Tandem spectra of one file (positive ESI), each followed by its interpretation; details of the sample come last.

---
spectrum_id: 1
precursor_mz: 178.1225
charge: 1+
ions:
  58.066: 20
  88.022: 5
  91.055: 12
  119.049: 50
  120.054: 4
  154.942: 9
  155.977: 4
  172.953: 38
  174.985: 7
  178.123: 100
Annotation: Composition C11H16NO+; not identified further. Estimated probability 0.99. RT = 1.0 min.
Possible structures for C11H16NO [M]+ (probability): (2-formylphenyl)methyl-trimethylazanium, C[N+](C)(C)Cc1ccccc1C=O 0.28 | (3-formylphenyl)methyl-trimethylazanium, C[N+](C)(C)Cc1cccc(C=O)c1 0.22 | trimethyl(phenacyl)azanium, C[N+](C)(C)CC(=O)c1ccccc1 0.10 | something else 0.40

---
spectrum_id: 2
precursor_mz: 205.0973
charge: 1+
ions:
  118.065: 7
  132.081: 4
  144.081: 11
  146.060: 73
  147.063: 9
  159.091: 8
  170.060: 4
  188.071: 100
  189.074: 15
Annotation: [M+H]+, C11H12N2O2, NC(Cc1c[nH]c2ccccc12)C(=O)O, Tryptophan [level 2] The isomer O=C(O)CNCc1c[nH]c2ccccc12 fits about as well. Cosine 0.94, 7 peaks. RT = 1.1 min

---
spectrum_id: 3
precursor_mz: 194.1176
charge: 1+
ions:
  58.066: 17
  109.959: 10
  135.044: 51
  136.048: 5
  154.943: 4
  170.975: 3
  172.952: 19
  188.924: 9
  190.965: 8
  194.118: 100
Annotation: Composition C11H16NO2+; not identified further. Estimated probability 0.99. RT = 1.1 min

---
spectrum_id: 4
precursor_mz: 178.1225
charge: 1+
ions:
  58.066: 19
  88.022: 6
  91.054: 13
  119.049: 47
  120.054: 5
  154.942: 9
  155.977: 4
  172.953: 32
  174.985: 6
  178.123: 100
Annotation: Composition C11H16NO+; not identified further. Estimated probability 0.99. RT = 1.2 min.
Possible structures for C11H16NO [M]+ (probability): (2-formylphenyl)methyl-trimethylazanium, C[N+](C)(C)Cc1ccccc1C=O 0.28 | (3-formylphenyl)methyl-trimethylazanium, C[N+](C)(C)Cc1cccc(C=O)c1 0.22 | trimethyl(phenacyl)azanium, C[N+](C)(C)CC(=O)c1ccccc1 0.10 | something else 0.40

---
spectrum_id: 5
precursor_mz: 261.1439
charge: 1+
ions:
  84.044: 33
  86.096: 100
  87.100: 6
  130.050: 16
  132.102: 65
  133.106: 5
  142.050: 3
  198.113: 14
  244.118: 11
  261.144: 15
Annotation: Neutral formula C11H20N2O5 ([M+H]+); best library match gamma-Glutamylleucine, SMILES CC(C)CC(NC(=O)CCC(N)C(=O)O)C(=O)O. No standard was run, so an isomer is possible. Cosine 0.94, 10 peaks. RT = 1.3 min

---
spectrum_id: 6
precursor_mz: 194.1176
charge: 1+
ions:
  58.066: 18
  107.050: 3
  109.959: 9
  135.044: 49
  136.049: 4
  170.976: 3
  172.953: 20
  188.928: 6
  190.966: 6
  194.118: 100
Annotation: Composition C11H16NO2+; not identified further. Estimated probability 0.99. RT = 1.3 min

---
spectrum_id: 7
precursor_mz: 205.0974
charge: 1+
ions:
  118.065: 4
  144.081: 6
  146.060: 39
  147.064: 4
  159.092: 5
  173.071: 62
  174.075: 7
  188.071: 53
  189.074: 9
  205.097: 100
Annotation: Ion C11H13N2O2+, likely [M+H]+ of C11H12N2O2; structure open. Estimated probability 0.91. RT = 1.4 min

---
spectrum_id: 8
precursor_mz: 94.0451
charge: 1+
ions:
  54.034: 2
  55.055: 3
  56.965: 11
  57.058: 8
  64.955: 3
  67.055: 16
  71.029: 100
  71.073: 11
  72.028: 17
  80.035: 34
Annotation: Unassigned. RT = 1.5 min

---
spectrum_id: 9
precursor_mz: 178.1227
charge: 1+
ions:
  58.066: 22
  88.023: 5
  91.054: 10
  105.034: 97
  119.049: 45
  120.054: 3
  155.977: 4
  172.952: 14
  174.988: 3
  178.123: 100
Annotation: Composition C11H16NO+; not identified further. Estimated probability 1.00. RT = 1.6 min.
Possible structures (probability): trimethyl(phenacyl)azanium, C[N+](C)(C)CC(=O)c1ccccc1 as [M]+ 0.30 | Rebemide, CCN(CC)C(=O)c1ccccc1 as [M+H]+ 0.12 | something else 0.58

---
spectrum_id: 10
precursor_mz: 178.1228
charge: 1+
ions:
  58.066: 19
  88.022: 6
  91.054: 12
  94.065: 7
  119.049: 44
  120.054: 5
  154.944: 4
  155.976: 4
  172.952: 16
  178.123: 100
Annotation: Composition C11H16NO+; not identified further. Likely class: Benzene and substituted derivatives. Estimated probability 0.99. RT = 1.8 min.
Possible structures for C11H16NO [M]+ (probability): (2-formylphenyl)methyl-trimethylazanium, C[N+](C)(C)Cc1ccccc1C=O 0.28 | (3-formylphenyl)methyl-trimethylazanium, C[N+](C)(C)Cc1cccc(C=O)c1 0.22 | trimethyl(phenacyl)azanium, C[N+](C)(C)CC(=O)c1ccccc1 0.10 | something else 0.40

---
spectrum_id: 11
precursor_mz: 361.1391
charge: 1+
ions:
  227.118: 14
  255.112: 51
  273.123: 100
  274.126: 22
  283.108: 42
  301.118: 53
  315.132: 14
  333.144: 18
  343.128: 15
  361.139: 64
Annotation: Ion C18H21N2O6+, likely [M+H]+ of C18H20N2O6; structure open. Estimated probability 0.96. RT = 1.9 min.
Possible structures for C18H20N2O6 [M+H]+ (probability): CC1=C(CCC(=O)O)C(=Cc2[nH]c(C=O)c(C)c2CCC(=O)O)NC1=O (in silico) 0.09 | Cc1c(-c2[nH]c(C=O)c(CCC(=O)O)c2C)[nH]c(C=O)c1CCC(=O)O (in silico) 0.03 | Cc1c(C=O)[nH]c(-c2[nH]c(C=O)c(C)c2CCC(=O)O)c1CCC(=O)O (in silico) 0.03 | something else 0.85

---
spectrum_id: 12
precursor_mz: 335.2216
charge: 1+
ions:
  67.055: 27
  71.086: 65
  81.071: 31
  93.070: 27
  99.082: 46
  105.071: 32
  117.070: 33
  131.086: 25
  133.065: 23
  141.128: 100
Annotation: Composition C20H31O4+; not identified further. Estimated probability 1.00. RT = 2.2 min

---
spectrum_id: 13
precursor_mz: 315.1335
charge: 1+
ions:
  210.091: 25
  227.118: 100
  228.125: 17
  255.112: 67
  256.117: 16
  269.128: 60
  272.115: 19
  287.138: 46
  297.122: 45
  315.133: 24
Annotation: Ion C17H19N2O4+, likely [M+H]+ of C17H18N2O4; structure open. Likely class: Tetrapyrroles and derivatives. Estimated probability 0.95. RT = 2.3 min.
Possible structures for C17H18N2O4 [M+H]+ (probability): C=CC1=C(C)C(=O)NC1=Cc1[nH]c(C=O)c(CCC(=O)O)c1C 0.18 | C=CC1=C(C)C(=Cc2[nH]c(C=O)c(CCC(=O)O)c2C)NC1=O 0.09 | something else 0.73

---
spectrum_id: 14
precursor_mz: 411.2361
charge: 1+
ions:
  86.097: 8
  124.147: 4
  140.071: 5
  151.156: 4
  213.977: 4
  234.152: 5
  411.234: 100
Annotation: No annotation. RT = 2.3 min

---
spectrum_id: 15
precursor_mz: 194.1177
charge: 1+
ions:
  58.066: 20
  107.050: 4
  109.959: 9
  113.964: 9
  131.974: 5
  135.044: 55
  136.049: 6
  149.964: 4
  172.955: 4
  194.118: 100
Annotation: Composition C11H16NO2+; not identified further. Estimated probability 0.92. RT = 2.5 min.
Possible structures for C11H16NO2 [M]+ (probability): (4-carboxyphenyl)methyl-trimethylazanium, C[N+](C)(C)Cc1ccc(C(=O)O)cc1 0.22 | (3-carboxyphenyl)methyl-trimethylazanium, C[N+](C)(C)Cc1cccc(C(=O)O)c1 0.06 | something else 0.72

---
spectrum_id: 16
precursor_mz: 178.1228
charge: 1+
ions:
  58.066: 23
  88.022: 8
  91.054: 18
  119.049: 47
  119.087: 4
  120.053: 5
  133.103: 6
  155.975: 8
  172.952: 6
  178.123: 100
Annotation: Composition C11H16NO+; not identified further. Estimated probability 1.00. RT = 2.5 min.
Possible structures for C11H16NO [M]+ (probability): (3-formylphenyl)methyl-trimethylazanium, C[N+](C)(C)Cc1cccc(C=O)c1 0.34 | (2-formylphenyl)methyl-trimethylazanium, C[N+](C)(C)Cc1ccccc1C=O 0.27 | trimethyl(phenacyl)azanium, C[N+](C)(C)CC(=O)c1ccccc1 0.16 | (4-formylphenyl)methyl-trimethylazanium, C[N+](C)(C)Cc1ccc(C=O)cc1 0.04 | something else 0.19

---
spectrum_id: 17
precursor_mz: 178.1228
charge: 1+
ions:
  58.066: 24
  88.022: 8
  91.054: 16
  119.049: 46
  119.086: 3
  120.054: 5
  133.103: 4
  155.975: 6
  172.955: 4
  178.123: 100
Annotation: Composition C11H16NO+; not identified further. Estimated probability 1.00. RT = 2.7 min.
Possible structures for C11H16NO [M]+ (probability): (3-formylphenyl)methyl-trimethylazanium, C[N+](C)(C)Cc1cccc(C=O)c1 0.34 | (2-formylphenyl)methyl-trimethylazanium, C[N+](C)(C)Cc1ccccc1C=O 0.27 | trimethyl(phenacyl)azanium, C[N+](C)(C)CC(=O)c1ccccc1 0.16 | (4-formylphenyl)methyl-trimethylazanium, C[N+](C)(C)Cc1ccc(C=O)cc1 0.04 | something else 0.19

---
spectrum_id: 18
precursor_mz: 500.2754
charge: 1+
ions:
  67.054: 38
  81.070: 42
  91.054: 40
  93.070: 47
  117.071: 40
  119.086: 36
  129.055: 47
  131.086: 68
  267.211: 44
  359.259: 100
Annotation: [M+H]+ of LPE 20:5, C25H42NO7P (rule-based lipid annotation). RT = 2.8 min

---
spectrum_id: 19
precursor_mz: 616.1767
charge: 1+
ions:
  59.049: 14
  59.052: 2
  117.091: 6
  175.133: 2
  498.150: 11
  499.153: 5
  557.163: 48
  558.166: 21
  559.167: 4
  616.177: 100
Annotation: No confident match or formula. RT = 3.0 min

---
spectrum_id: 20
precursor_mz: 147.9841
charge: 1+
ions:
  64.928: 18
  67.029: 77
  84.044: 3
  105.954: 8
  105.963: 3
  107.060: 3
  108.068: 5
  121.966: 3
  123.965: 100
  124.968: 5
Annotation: No annotation. RT = 3.0 min

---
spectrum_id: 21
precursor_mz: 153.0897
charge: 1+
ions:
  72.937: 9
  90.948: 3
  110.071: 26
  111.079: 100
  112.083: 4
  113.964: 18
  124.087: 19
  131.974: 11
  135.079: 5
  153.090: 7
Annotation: No confident match or formula. RT = 3.0 min

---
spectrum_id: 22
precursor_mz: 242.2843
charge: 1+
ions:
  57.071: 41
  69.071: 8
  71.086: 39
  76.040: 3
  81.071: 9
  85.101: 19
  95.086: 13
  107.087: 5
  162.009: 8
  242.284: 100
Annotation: Composition C16H36N+; not identified further. Estimated probability 1.00. RT = 3.0 min

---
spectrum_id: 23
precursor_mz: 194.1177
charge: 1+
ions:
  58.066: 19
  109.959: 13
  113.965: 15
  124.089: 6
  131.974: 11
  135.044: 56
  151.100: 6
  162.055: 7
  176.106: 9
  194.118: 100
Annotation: Composition C11H16NO2+; not identified further. Estimated probability 0.92. RT = 3.1 min.
Possible structures for C11H16NO2 [M]+ (probability): (4-carboxyphenyl)methyl-trimethylazanium, C[N+](C)(C)Cc1ccc(C(=O)O)cc1 0.22 | (3-carboxyphenyl)methyl-trimethylazanium, C[N+](C)(C)Cc1cccc(C(=O)O)c1 0.06 | something else 0.72

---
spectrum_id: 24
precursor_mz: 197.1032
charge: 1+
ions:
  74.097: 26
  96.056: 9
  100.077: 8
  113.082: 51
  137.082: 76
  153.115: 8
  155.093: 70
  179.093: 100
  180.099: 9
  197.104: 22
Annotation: Ion C8H13N4O2+, likely [M+H]+ of C8H12N4O2; structure open. Estimated probability 0.94. RT = 3.1 min

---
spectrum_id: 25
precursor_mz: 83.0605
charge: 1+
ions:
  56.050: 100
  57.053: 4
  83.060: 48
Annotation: Ion C4H7N2+, likely [M+H]+ of C4H6N2; structure open. Estimated probability 0.95. RT = 3.1 min.
Possible structures for C4H6N2 [M+H]+ (probability): Fomepizole, Cc1cn[nH]c1 0.39 | 4-methylimidazole, Cc1cnc[nH]1 0.09 | something else 0.52

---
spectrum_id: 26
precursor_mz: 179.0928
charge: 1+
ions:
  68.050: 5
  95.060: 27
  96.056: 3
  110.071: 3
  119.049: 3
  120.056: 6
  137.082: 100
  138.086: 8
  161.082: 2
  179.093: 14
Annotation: Composition C8H11N4O+; not identified further. Estimated probability 1.00. RT = 3.1 min

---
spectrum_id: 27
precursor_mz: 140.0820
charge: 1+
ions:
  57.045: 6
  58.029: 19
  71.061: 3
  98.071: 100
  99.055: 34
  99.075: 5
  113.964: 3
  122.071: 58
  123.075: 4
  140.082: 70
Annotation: Composition C6H10N3O+; not identified further. Estimated probability 0.99. RT = 3.1 min

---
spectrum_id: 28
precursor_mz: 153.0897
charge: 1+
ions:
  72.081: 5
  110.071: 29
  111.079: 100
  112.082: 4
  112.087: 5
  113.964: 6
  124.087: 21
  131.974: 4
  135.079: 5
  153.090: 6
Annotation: No annotation. RT = 3.2 min

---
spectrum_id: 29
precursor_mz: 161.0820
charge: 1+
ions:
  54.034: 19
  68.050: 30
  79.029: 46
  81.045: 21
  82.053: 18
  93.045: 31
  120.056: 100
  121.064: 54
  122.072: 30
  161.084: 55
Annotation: Unassigned. RT = 3.2 min

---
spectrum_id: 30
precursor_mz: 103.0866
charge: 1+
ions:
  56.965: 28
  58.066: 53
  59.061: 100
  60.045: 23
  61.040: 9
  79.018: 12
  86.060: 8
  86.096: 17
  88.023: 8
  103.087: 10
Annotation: Ion C4H11N2O+, likely [M+H]+ of C4H10N2O; structure open. Estimated probability 0.93. RT = 3.2 min.
Possible structures for C4H10N2O [M+H]+ (probability): 1,4,5-oxadiazepane, C1COCCNN1 0.06 | 2-methyl-1,3,4-oxadiazinane, CC1NNCCO1 0.05 | 2,5-dimethyl-1,3,4-oxadiazolidine, CC1NNC(C)O1 0.04 | something else 0.85

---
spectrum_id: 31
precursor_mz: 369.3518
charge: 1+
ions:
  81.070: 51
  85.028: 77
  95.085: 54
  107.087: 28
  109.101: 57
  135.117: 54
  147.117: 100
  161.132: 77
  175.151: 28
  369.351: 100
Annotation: Composition C27H45+; not identified further. Estimated probability 0.92. RT = 3.2 min

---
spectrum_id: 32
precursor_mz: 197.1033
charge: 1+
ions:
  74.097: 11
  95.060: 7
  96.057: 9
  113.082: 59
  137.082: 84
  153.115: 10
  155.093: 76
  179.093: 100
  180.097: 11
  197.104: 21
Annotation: Ion C8H13N4O2+, likely [M+H]+ of C8H12N4O2; structure open. Estimated probability 0.96. RT = 3.2 min

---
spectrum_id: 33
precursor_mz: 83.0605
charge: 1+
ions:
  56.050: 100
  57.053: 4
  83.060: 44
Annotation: Ion C4H7N2+, likely [M+H]+ of C4H6N2; structure open. Estimated probability 0.95. RT = 3.3 min.
Possible structures for C4H6N2 [M+H]+ (probability): Fomepizole, Cc1cn[nH]c1 0.39 | 4-methylimidazole, Cc1cnc[nH]1 0.09 | something else 0.52

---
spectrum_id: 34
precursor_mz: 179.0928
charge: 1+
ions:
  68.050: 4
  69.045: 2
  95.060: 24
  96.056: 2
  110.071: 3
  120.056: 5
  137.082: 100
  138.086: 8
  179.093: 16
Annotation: Composition C8H11N4O+; not identified further. Estimated probability 1.00. RT = 3.3 min

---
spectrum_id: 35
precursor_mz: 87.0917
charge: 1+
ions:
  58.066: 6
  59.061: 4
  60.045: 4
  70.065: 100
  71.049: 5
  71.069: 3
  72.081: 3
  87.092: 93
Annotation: Composition C4H11N2+; not identified further. Possibly formed in the source. Estimated probability 1.00. RT = 3.3 min

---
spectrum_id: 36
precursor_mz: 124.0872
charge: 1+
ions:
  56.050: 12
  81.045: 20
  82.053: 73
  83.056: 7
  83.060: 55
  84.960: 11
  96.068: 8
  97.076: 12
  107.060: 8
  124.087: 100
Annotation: Composition C6H10N3+; not identified further. Estimated probability 1.00. RT = 3.4 min

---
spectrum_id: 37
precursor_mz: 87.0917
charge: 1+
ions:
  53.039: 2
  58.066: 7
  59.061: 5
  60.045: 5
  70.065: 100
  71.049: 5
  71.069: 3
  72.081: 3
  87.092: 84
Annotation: Composition C4H11N2+; not identified further. Estimated probability 1.00. RT = 3.5 min

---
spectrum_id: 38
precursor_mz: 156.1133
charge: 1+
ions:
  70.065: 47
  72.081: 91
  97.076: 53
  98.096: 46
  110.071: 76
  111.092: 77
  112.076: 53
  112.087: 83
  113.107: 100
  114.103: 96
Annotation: Composition C7H14N3O+; not identified further. Estimated probability 0.97. RT = 3.5 min

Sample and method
Organism: Mus musculus
Acquired on: Q-Exactive
Study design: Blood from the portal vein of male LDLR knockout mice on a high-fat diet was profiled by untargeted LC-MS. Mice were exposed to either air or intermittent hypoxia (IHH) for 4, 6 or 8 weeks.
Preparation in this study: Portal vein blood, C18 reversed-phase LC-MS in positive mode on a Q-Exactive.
Medium: high-fat diet
Treatment: air (control)
Material: portal vein blood
Time: 8 weeks
Genotype: LDLR knockout
Latitude and longitude as deposited: 32.84 N, 117.26 W
Method: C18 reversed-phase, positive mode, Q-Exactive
Dataset: Mouse Blood Metabolites
Keywords: Mouse, Blood
MassIVE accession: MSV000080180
